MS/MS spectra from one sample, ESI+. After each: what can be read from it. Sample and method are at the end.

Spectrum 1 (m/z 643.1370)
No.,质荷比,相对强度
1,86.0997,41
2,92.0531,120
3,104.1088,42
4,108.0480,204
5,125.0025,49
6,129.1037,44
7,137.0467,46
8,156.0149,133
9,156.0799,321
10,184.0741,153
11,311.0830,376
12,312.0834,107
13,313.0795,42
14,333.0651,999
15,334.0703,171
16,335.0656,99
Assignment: Composition C24H28N8NaO8S2+; not identified further. Likely class: Benzene and substituted derivatives. Retention 149 s.
Annotated peaks: 129.1037 C6H13N2O+; 108.0480 C3H10NOS+; 104.1088 C5H14NO+; 92.0531 C3H10NS+

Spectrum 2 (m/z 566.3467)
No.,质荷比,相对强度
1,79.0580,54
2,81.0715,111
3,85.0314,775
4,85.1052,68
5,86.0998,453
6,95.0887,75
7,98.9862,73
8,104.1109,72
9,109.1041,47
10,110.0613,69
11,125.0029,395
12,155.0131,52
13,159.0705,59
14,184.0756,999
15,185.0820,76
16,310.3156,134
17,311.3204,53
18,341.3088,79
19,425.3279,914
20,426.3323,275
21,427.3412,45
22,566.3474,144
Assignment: Composition C27H53NO9P+; not identified further. Likely class: Glycerophospholipids. Retention 201 s.
Annotated peaks: 566.3474 C27H53NO9P+ (precursor); 427.3412 C25H47O5+; 425.3279 C25H45O5+; 110.0613 C6H8NO+; 81.0715 C6H9+

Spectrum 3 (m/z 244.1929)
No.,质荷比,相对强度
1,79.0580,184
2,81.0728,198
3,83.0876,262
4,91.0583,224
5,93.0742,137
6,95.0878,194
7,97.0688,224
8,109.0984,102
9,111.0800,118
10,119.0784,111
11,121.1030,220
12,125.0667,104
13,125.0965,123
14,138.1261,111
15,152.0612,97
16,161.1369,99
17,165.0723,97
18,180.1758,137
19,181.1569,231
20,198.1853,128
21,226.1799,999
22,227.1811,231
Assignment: Composition C13H26NO3+; not identified further. Retention 153 s.
Annotated peaks: 226.1799 C13H24NO2+; 198.1853 C12H24NO+; 181.1569 C12H21O+; 180.1758 C12H22N+; 138.1261 C9H16N+; 125.0965 C8H13O+; 121.1030 C9H13+; 111.0800 C7H11O+
Ranked candidates for C13H25NO3 [M+H]+: N-Undecanoylglycine, CCCCCCCCCCC(=O)NCC(=O)O 0.14; other 0.86

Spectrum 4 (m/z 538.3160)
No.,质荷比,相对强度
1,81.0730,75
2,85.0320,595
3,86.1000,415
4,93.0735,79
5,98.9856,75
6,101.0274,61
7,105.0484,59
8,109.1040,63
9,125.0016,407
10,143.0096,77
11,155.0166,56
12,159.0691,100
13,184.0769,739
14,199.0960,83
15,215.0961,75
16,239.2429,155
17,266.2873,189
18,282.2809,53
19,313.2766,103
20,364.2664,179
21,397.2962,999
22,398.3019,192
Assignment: Composition C25H49NO9P+; not identified further. Likely class: Glycerophospholipids. Retention 188 s.
Annotated peaks: 397.2962 C23H41O5+; 364.2664 C18H38NO6+; 282.2809 C18H36NO+; 266.2873 C18H36N+; 199.0960 C10H15O4+; 143.0096 C2H8O5P+; 98.9856 H4O4P+

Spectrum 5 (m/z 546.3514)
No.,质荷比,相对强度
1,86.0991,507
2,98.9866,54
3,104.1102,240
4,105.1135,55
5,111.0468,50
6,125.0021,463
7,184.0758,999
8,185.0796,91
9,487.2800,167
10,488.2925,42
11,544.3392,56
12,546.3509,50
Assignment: Composition C26H54NNaO7P+; not identified further. Likely class: Glycerophospholipids. Retention 198 s.
Annotated peaks: 546.3509 C26H54NNaO7P+ (precursor); 487.2800 C23H45NaO7P+

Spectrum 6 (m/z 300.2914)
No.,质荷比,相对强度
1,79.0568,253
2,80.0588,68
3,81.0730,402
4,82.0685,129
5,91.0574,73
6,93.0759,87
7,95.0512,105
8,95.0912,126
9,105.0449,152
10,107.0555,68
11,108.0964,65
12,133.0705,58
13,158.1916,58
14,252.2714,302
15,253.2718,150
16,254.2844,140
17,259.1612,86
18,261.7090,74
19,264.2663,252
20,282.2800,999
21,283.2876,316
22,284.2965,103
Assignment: Composition C18H38NO2+; not identified further. Retention 183 s.
Annotated peaks: 282.2800 C18H36NO+; 264.2663 C18H34N+; 254.2844 C17H36N+; 252.2714 C17H34N+; 158.1916 C10H24N+

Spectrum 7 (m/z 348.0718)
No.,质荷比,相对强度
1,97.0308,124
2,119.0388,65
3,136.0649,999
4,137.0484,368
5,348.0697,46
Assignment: Level 2: adenosine 5'-monophosphate | C10H14N5O7P | [M+H]+ | Nc1ncnc2c1ncn2C1OC(COP(=O)(O)O)C(O)C1O. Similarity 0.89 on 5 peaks. Retention 24 s.

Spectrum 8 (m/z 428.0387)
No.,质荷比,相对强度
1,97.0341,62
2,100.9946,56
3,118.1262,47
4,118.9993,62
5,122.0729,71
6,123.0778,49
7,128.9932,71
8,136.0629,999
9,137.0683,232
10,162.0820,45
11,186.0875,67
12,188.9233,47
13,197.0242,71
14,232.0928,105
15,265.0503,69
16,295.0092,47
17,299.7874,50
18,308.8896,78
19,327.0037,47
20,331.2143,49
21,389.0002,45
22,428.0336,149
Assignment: Adenosine 3',5'-diphosphate, Nc1ncnc2c1ncn2C1OC(COP(=O)(O)O)C(OP(=O)(O)O)C1O or a close isomer (C10H15N5O10P2, [M+H]+). Likely class: Purine nucleotides. Retention 30 s.
Annotated peaks: 428.0336 C10H16N5O10P2+ (precursor); 232.0928 C8H14N3O5+; 186.0875 C7H12N3O3+
Ranked candidates for C10H15N5O10P2 [M+H]+: Adenosine 5'-diphosphate, Nc1ncnc2c1ncn2C1OC(COP(=O)(O)OP(=O)(O)O)C(O)C1O 0.30; Adenosine 3',5'-diphosphate, Nc1ncnc2c1ncn2C1OC(COP(=O)(O)O)C(OP(=O)(O)O)C1O 0.08; N=c1ncn(P(=O)(O)O)c2c1ncn2C1OC(COP(=O)(O)O)C(O)C1O 0.03; other 0.59

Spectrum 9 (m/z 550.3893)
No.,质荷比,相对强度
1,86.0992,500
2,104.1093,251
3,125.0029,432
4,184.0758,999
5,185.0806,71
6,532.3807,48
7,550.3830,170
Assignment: Composition C28H57NO7P+; not identified further. Retention 202 s.
Annotated peaks: 550.3830 C28H57NO7P+ (precursor); 532.3807 C28H55NO6P+

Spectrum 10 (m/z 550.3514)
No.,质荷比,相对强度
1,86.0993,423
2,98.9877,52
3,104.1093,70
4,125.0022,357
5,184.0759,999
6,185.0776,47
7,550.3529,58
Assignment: Composition C27H53NO8P+; not identified further. Likely class: Glycerophospholipids. Retention 193 s.

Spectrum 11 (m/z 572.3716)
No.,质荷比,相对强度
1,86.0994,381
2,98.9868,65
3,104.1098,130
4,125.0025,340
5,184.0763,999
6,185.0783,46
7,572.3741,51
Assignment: [M+H]+ of LPC 22:4, C30H54NO7P. Retention 189 s.

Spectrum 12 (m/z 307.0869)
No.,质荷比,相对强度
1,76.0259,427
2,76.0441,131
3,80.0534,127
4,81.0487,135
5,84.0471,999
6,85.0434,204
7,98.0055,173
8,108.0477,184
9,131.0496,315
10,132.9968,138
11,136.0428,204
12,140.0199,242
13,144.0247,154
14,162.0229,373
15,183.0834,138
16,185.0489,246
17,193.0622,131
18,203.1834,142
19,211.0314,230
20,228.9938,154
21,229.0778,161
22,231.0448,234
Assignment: No confident match or formula. Retention 30 s.

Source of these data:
Species: Mus musculus
MS platform: maXis
This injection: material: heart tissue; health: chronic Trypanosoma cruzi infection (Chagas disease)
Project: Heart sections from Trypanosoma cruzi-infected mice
